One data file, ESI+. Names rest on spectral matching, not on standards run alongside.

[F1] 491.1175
117.033:4[C8H5O+] 145.029:30[C9H5O2+] 146.031:2 177.054:100[C10H9O3+] 178.058:16
Which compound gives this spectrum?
Ion formula C23H23O12+; adduct and structure open. tR 205 s.

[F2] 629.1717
137.025:49[C5H2FN4+] 205.047:22 231.028:31 339.063:18 363.070:33[C16H10F3N4O3+] 393.081:19 405.089:21 441.101:19 473.110:53 491.118:93 492.121:32 509.119:18 528.117:18 557.130:39[C27H16F3N8O3+ (H8O4 lost)] 575.134:28[C27H19F2N7O6+•] 593.149:100[C27H20F3N8O5+ (2 H2O lost)] 594.161:34 611.159:33[C27H22F3N8O6+ (H2O lost)]
Annotation?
Level 4: C27H23F3N8O7 | [M+H]+. tR 95 s.

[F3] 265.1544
89.107:10[C4H13N2+ (*NCCCCN)] 117.034:5 145.028:31[C9H5O2+ (C5H16N2O lost)] 146.032:2 149.059:4[C9H9O2+ (*C=Cc1ccc(O)c(OC)c1)] 177.054:100[C10H9O3+ feruloyl acylium] 178.056:7 248.126:5 265.154:85[C14H21N2O3+ precursor]
What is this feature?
C14H20N2O3, seen as [M+H]+. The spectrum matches Feruloylputrescine, COc1cc(C=CC(=O)NCCCCN)ccc1O (MSI level 2). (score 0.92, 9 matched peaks). tR 89 s.

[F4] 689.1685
85.028:8[C4H5O2+] 129.054:7[C6H9O3+] 147.065:3[C6H11O4+] 273.075:9[C15H13O5+] 274.082:3[C15H14O5+•] 295.056:23[C15H12NaO5+] 331.108:3 347.046:5 365.054:4[C9H17O15+] 373.109:6[C14H22NaO10+] 379.066:4[C17H15O10+] 399.091:3[C17H19O11+] 417.100:11[C15H22NaO12+] 473.075:3 551.107:3 603.165:4[C27H32NaO14+ (C3H2O3 lost)] 645.180:6[C29H34NaO15+ (CO2 lost)] 689.167:100[C30H34NaO17+ precursor]
Annotation?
Ion C30H34NaO17+, likely [M+Na]+ of C30H34O17; structure open. tR 190 s.
Chance of each structure for C30H34O17 [M+Na]+: 6''-O-Malonylnaringin, CC1OC(OC2C(Oc3cc(O)c4c(c3)OC(c3ccc(O)cc3)CC4=O)OC(COC(=O)CC(=O)O)C(O)C2O)C(O)C(O)C1O 44%; something else 56%

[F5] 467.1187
137.023:100[C7H5O3+] 165.018:39[C8H5O4+] 177.056:29 179.032:29 195.029:49[C9H7O5+] 219.028:27[C11H7O5+] 261.038:26[C13H9O6+] 279.053:16 297.060:57[C13H13O8+ (C8H10O4 lost)] 329.062:44 347.075:42[C17H15O8+ (C4H8O4 lost)] 371.074:17[C19H15O8+ (C2H8O4 lost)] 383.079:30 431.092:19 443.048:19 449.109:57[C21H21O11+ (H2O lost)] 450.112:19 467.115:21[C21H23O12+ precursor]
Annotation?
Ion formula C21H23O12+; adduct and structure open. tR 111 s.

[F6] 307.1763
114.103:5[C5H12N3+ (C10H11NO3 lost)] 117.034:4[C8H5O+ (C7H18N4O2 lost)] 131.127:2 145.028:17[C9H5O2+ (C6H18N4O lost)] 149.059:4[C9H9O2+ (C6H14N4O lost)] 177.054:72[C10H9O3+ (C5H14N4 lost)] 178.059:8 247.146:3 248.125:2 290.151:4 307.176:100[C15H23N4O3+ precursor]
What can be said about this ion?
Tentative: Feruloyl agmatine (C15H22N4O3, [M+H]+), COc1cc(C=CC(=O)NCCCCN=C(N)N)ccc1O, or a close isomer. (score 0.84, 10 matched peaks). tR 119 s.

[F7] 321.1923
114.102:4 117.040:3 128.118:9[C6H14N3+ (C10H11NO3 lost)] 129.101:2 145.028:25[C9H5O2+ (C7H20N4O lost)] 145.145:4 149.057:2 177.054:100[C10H9O3+ (C6H16N4 lost)] 178.058:9 190.088:3 247.144:4 248.128:12[C14H18NO3+ (C2H7N3 lost)] 265.162:6 290.150:4[C15H20N3O3+ (CH5N lost)] 304.169:4 321.192:97[C16H25N4O3+ precursor]
Identity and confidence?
Ion C16H25N4O3+, likely [M+H]+ of C16H24N4O3; structure open. Class: Cinnamic acids and derivatives. tR 125 s.
Chance of each structure for C16H24N4O3 [M+H]+: CN=C(N)NCCCCNC(=O)C=Cc1ccc(O)c(OC)c1 (in silico) 20%; something else 80%

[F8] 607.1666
207.066:14 258.058:6 286.048:17 287.054:3 301.071:100[C16H13O6+] 302.075:19 303.091:4[C9H19O11+] 607.166:34[C28H31O15+ precursor]
What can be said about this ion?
Ion formula C28H31O15+; adduct and structure open. Class: Flavonoids. tR 203 s.

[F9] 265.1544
89.107:7[C4H13N2+ (*NCCCCN)] 117.033:4[C8H5O+ (C6H16N2O2 lost)] 145.028:26[C9H5O2+ (C5H16N2O lost)] 149.062:6 177.054:100[C10H9O3+ feruloyl acylium] 178.059:9 248.128:5[C14H18NO3+ (NH3 lost)] 265.154:90[C14H21N2O3+ precursor]
Annotation?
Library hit: Feruloylputrescine; C14H20N2O3; [M+H]+; COc1cc(C=CC(=O)NCCCCN)ccc1O. tR 92 s.

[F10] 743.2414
85.028:6[C4H5O2+] 129.053:6 145.049:3 147.065:7[C6H11O4+] 153.017:11 195.027:4 271.060:7[C15H11O5+] 273.076:100[C15H13O5+] 274.079:16 315.082:5 383.111:4 401.123:6[C21H21O8+] 417.126:3 419.130:5 435.130:14 436.126:3 477.136:3 581.190:11
What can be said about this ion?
Ion C33H43O19+, likely [M+H]+ of C33H42O19; structure open. tR 136 s.

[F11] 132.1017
86.096:100[C5H12N+ (CH2O2 lost)] 87.097:9 99.003:10 117.044:16 122.022:5 132.100:73[C6H14NO2+ precursor]
What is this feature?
Ion C6H14NO2+, likely [M+H]+ of C6H13NO2; structure open. Class: Carboxylic acids and derivatives. tR 29 s.
Chance of each structure for C6H13NO2 [M+H]+: Leucine, CC(C)CC(N)C(=O)O 30%; Isoleucine, CCC(C)C(N)C(=O)O 4%; something else 66%

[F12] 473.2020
95.085:16[C7H11+] 105.019:6[C3H5O4+] 109.022:6 123.081:26[C8H11O+] 127.040:7 133.101:6[C10H13+] 135.117:18[C10H15+] 147.118:14 151.073:7 161.128:20 174.109:7 189.124:18 207.062:6 207.137:100[C13H19O2+] 208.145:22[C13H20O2+•] 213.030:7 225.145:9 285.132:11[C14H21O6+ (C8H12O5 lost)]
Annotation?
Ion formula C22H33O11+; adduct and structure open. tR 149 s.

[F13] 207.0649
89.039:3[C7H5+ (C4H6O4 lost)] 91.055:11[C7H7+ (C4H4O4 lost)] 119.050:18[C8H7O+ (C3H4O3 lost)] 121.060:3 128.021:3 146.037:2 147.043:25[C9H7O2+ (C2H4O2 lost)] 149.020:2 157.042:7 163.036:2 175.038:51[C10H7O3+ (CH4O lost)] 176.035:2 176.060:2 179.070:6[C10H11O3+ (CO lost)] 191.126:2 201.012:2 207.066:100[C11H11O4+ precursor]
Best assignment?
Ion formula C11H11O4+; adduct and structure open. tR 175 s.

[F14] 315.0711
77.037:4 101.023:5[C4H5O3+] 103.038:2 105.034:100[C7H5O+] 106.040:6 123.047:6 124.047:3 129.014:2 147.027:7 149.061:14 150.064:2 165.043:3 251.055:3 279.046:3 297.061:11[C13H13O8+ (H2O lost)]
What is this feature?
Ion formula C13H15O9+; adduct and structure open. This ion alone may not settle the call. tR 73 s.

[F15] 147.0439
84.960:8 105.035:5 119.049:44[C8H7O+ (CO lost)] 120.052:4 130.006:7 130.081:7 136.954:3 147.045:100[C9H7O2+ precursor]
Identity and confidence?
Ion formula C9H7O2+; adduct and structure open. tR 110 s.

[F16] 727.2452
85.028:14[C4H5O2+] 129.054:10[C6H9O3+] 147.065:16[C6H11O4+] 153.020:20 195.028:13[C9H7O5+] 219.030:6 239.088:6 263.055:12[C13H11O6+] 273.075:100[C15H13O5+] 274.078:15 293.121:7[C12H21O8+] 315.087:9 383.113:12[C21H19O7+] 401.124:12 419.137:21 420.140:6 435.128:7[C21H23O10+] 581.198:6
Best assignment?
Ion C33H43O18+, likely [M+H]+ of C33H42O18; structure open. tR 168 s.
Chance of each structure for C33H42O18 [M+H]+: Naringin 6''-rhamnoside, CC1OC(OCC2OC(Oc3cc(O)c4c(c3)OC(c3ccc(O)cc3)CC4=O)C(OC3OC(C)C(O)C(O)C3O)C(O)C2O)C(O)C(O)C1O 16%; CC1OC(OC2C(OC3C(Oc4cc(O)c5c(c4)OC(c4ccc(O)cc4)CC5=O)OC(CO)C(O)C3O)OC(C)C(O)C2O)C(O)C(O)C1O (in silico) 4%; something else 80%

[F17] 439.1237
94.041:2 104.992:2 123.045:3 125.062:3 127.039:5[C6H7O3+] 151.039:100[C8H7O3+] 152.040:6 169.048:21 235.060:2 289.042:2 295.082:8 313.055:3 313.091:16[C14H17O8+ (C6H6O3 lost)] 314.117:3 437.236:9
Which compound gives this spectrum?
Ion C20H23O11+, likely [M+H]+ of C20H22O11; structure open. tR 134 s.
Chance of each structure for C20H22O11 [M+H]+: COc1cc(C(=O)OCC2OC(Oc3cc(O)cc(O)c3)C(O)C(O)C2O)ccc1O 24%; COc1cc(C(=O)OCC2OC(Oc3c(C)occc3=O)C(O)C(O)C2O)ccc1O (in silico) 15%; something else 61%

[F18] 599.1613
137.023:54[C7H5O3+] 179.035:15[C9H7O4+] 195.028:25[C9H7O5+] 205.050:9[C11H9O4+] 219.029:16[C11H7O5+] 279.046:12 297.062:21 329.063:47 347.077:37[C17H15O8+] 431.098:27[C21H19O10+ (C5H12O6 lost)] 432.102:10 449.107:100[C21H21O11+ (C5H10O5 lost)] 450.119:33 467.117:75[C21H23O12+ (C5H8O4 lost)] 468.129:16 581.147:11[C26H29O15+ (H2O lost)] 582.166:11 597.140:19
What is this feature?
Ion C26H31O16+, likely [M+H]+ of C26H30O16; structure open. tR 108 s.

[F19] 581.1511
299.055:33[C16H11O6+] 300.063:17[C16H12O6+•] 301.067:5 311.064:7 313.074:12 329.065:84[C17H13O7+] 330.068:15 339.091:9 353.065:14[C19H13O7+] 359.076:15[C18H15O8+] 383.079:13 395.077:9 413.081:13 431.096:29[C21H19O10+ (C5H10O5 lost)] 432.096:6 449.107:55[C21H21O11+ (C5H8O4 lost)] 450.109:13 581.151:100[C26H29O15+ precursor]
Annotation?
Level 2: 2''-O-beta-D-Xylopyranosylorientin | C26H28O15 | [M+H]+ | O=c1cc(-c2ccc(O)c(O)c2)oc2c(C3OC(CO)C(O)C(O)C3OC3OCC(O)C(O)C3O)c(O)cc(O)c12 Regioisomers cannot be ruled out by MS2. tR 141 s.

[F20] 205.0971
118.065:6[C8H8N+ (C3H5NO2 lost)] 132.083:2 143.072:3 144.081:6[C10H10N+ (CH3NO2 lost)] 146.059:22[C9H8NO+ (C2H5NO lost)] 159.092:6[C10H11N2+ (CH2O2 lost)] 170.060:5[C11H8NO+ (H2O + NH3 lost)] 188.070:100[C11H10NO2+ (NH3 lost)] 189.074:11 205.097:26[C11H13N2O2+ precursor]
Which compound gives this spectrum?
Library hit: Tryptophan; C11H12N2O2; [M+H]+; NC(Cc1c[nH]c2ccccc12)C(=O)O. The isomer O=C(O)CNCc1c[nH]c2ccccc12 fits about as well. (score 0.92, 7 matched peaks). tR 86 s.

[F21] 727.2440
85.028:10[C4H5O2+] 129.056:12 147.064:22[C6H11O4+] 153.019:19[C7H5O4+] 195.029:12[C9H7O5+] 219.031:7 245.044:6[C13H9O5+] 273.076:100[C15H13O5+] 274.077:15 293.120:11 315.087:21[C17H15O6+] 339.088:7 383.114:15 401.121:15[C21H21O8+] 402.128:6 419.132:39[C21H23O9+] 435.124:13 581.192:8
Best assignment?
Ion C33H43O18+, likely [M+H]+ of C33H42O18; structure open. tR 169 s.
Chance of each structure for C33H42O18 [M+H]+: Naringin 6''-rhamnoside, CC1OC(OCC2OC(Oc3cc(O)c4c(c3)OC(c3ccc(O)cc3)CC4=O)C(OC3OC(C)C(O)C(O)C3O)C(O)C2O)C(O)C(O)C1O 16%; CC1OC(OC2C(OC3C(Oc4cc(O)c5c(c4)OC(c4ccc(O)cc4)CC5=O)OC(CO)C(O)C3O)OC(C)C(O)C2O)C(O)C(O)C1O (in silico) 4%; something else 80%

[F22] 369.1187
81.034:3 109.028:2 119.048:3 147.043:10[C9H7O2+] 175.039:30[C10H7O3+ (C7H14O6 lost)] 176.042:3 179.072:3 207.064:100[C11H11O4+ (C6H10O5 lost)] 208.068:10 225.072:2 351.108:16[C17H19O8+ (H2O lost)] 352.113:3 369.119:27[C17H21O9+ precursor]
Identity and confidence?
Ion formula C17H21O9+; adduct and structure open. Class: Cinnamic acids and derivatives. tR 174 s.

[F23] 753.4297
198.124:17 199.123:6[C13H15N2+] 217.132:15 226.119:38[C10H16N3O3+] 227.124:9 245.126:11[C10H13N8+] 311.205:7[C14H31O7+] 339.199:25 379.198:8 396.222:28 470.236:8[C19H32N7O7+] 481.328:8 509.308:14[C24H41N6O6+] 510.314:7[C24H42N6O6+•] 640.348:17[C37H46N5O5+ (CH11N3O3 lost)] 641.348:7 725.423:9 753.426:100[C38H57N8O8+ precursor]
Annotation?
Ion C38H57N8O8+, likely [M+H]+ of C38H56N8O8; structure open. tR 272 s.

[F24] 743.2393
85.028:8[C4H5O2+] 129.055:7[C6H9O3+] 147.045:3 147.064:6[C6H11O4+] 153.019:10 195.028:4[C9H7O5+] 263.059:3 273.076:100[C15H13O5+] 274.077:15 315.088:7 339.086:4[C19H15O6+] 401.120:4 417.110:4 419.133:9[C21H23O9+] 435.129:14[C21H23O10+] 436.134:5 581.181:12 582.181:3
Best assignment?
Ion C33H43O19+, likely [M+H]+ of C33H42O19; structure open. tR 132 s.

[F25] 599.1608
137.023:42[C7H5O3+] 179.035:10 193.052:8 195.029:21[C9H7O5+] 219.029:12[C11H7O5+] 297.063:15 299.054:8[C16H11O6+] 329.065:24[C17H13O7+] 330.071:9 347.076:26[C17H15O8+] 348.081:7 413.085:8 431.099:23 449.108:100[C21H21O11+ (C5H10O5 lost)] 450.110:24 467.118:63[C21H23O12+ (C5H8O4 lost)] 468.126:14[C21H24O12+•] 581.150:13[C26H29O15+ (H2O lost)]
Best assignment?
Ion C26H31O16+, likely [M+H]+ of C26H30O16; structure open. tR 106 s.

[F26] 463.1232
177.055:23[C10H9O3+] 298.045:12 301.070:7[C16H13O6+ (C6H10O5 lost)] 313.071:78[C17H13O6+ (C5H10O5 lost)] 314.073:21 325.071:10[C18H13O6+ (C4H10O5 lost)] 328.057:18[C17H12O7+•] 339.081:10 343.081:93[C18H15O7+ (C4H8O4 lost)] 344.086:10 353.104:16 367.080:25[C20H15O7+ (C2H8O4 lost)] 379.080:10[C21H15O7+ (CH8O4 lost)] 397.092:12[C21H17O8+ (CH6O3 lost)] 409.090:21[C22H17O8+ (3 H2O lost)] 427.102:15[C22H19O9+ (2 H2O lost)] 445.113:43[C22H21O10+ (H2O lost)] 463.124:100[C22H23O11+ precursor]
Best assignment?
Ion formula C22H23O11+; adduct and structure open. tR 162 s.

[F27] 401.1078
145.029:10[C9H5O2+] 146.036:2 149.061:3 177.055:100[C10H9O3+] 178.059:12
Annotation?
Ion C17H21O11+, likely [M+H]+ of C17H20O11; structure open. tR 116 s.

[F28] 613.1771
151.039:93[C8H7O3+] 193.049:46[C10H9O4+] 195.029:19[C9H7O5+] 219.029:21[C11H7O5+] 235.066:13 297.058:21 313.073:12 343.082:31 361.089:41 362.095:12 397.092:17 398.091:10 445.116:28 463.124:97[C22H23O11+ (C5H10O5 lost)] 464.136:18 481.135:100[C22H25O12+ (C5H8O4 lost)] 482.139:12 595.161:21
Best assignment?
Ion C27H33O16+, likely [M+H]+ of C27H32O16; structure open. tR 129 s.

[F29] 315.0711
77.042:2 101.023:3 105.034:100[C7H5O+] 106.037:8 123.043:14[C7H7O2+ (C6H8O7 lost)] 129.021:9 147.001:2 147.031:2 149.058:25 165.036:4 193.032:3 297.060:3
What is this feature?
Ion formula C13H15O9+; adduct and structure open. This ion alone may not settle the call. tR 107 s.

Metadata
Sample origin: Citrus sinensis
Instrument: maXis 4G
Preparation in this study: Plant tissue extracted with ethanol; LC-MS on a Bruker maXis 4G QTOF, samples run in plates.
This injection: genotype: rootstock: 897 (Cleo x Flying Dragon Trifoliate); hlb disease rating: 3; strain: Ruby Red; health: Sick; material: Leaf
Data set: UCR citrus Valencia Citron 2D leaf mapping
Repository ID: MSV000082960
